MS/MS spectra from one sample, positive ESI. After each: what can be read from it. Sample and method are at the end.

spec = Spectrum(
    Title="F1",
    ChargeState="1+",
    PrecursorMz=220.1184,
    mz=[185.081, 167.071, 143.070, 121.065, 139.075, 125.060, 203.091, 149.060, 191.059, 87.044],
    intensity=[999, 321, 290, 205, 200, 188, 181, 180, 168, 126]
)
C9H18NO5+; most likely C9H14O5 as [M+NH4]+. No structure assigned. Retention 0.8 min.
Annotated peaks: 203.091: C9H15O5+ (loss of NH3); 185.081: C9H13O4+ (loss of H2O + NH3); 167.071: C9H11O3+ (loss of 2 H2O + NH3); 149.060: C9H9O2+ (loss of H9NO3); 143.070: C7H11O3+ (loss of C2H7NO2); 139.075: C8H11O2+ (loss of CH7NO3); 125.060: C7H9O2+ (loss of C2H9NO3); 121.065: C8H9O+ (loss of CH9NO4); 87.044: C4H7O2+

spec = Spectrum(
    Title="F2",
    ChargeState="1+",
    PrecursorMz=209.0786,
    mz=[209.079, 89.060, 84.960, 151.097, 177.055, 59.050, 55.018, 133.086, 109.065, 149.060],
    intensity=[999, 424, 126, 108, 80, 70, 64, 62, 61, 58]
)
C9H14NaO4+; most likely C9H14O4 as [M+Na]+. No structure assigned. Another ion of the same compound would help confirm this. Retention 0.9 min.
Annotated peaks: 209.079: C9H14NaO4+ precursor; 149.060: C9H9O2+ (loss of H5NaO2); 133.086: C6H13O3+ (loss of C3HNaO); 109.065: C7H9O+; 89.060: C4H9O2+; 59.050: C3H7O+; 55.018: C3H3O+

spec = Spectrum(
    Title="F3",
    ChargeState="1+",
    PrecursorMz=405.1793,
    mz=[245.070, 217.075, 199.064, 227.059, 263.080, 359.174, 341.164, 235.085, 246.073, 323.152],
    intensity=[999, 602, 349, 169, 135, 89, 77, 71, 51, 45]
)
Unknown. Retention 0.9 min.

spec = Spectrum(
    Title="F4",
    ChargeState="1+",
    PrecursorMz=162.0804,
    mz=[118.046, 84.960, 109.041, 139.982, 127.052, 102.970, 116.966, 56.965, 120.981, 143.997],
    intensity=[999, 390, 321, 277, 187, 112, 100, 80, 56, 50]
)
No confident match or formula. Retention 0.9 min.

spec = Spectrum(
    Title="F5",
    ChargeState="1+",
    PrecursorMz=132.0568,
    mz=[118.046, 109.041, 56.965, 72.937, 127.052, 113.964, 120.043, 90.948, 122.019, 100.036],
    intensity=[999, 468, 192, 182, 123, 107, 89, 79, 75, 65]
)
Not annotated. Retention 0.9 min.

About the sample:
Organism or sample type: Homo sapiens
Mass spectrometer: Q Exactive
Extract: ethanol-water (9:1)
Material: oral cavity
Clinical group: healthy
Method: C18 positive ESI, Q Exactive
Study: Amerindians UrbanizationGradient
Repository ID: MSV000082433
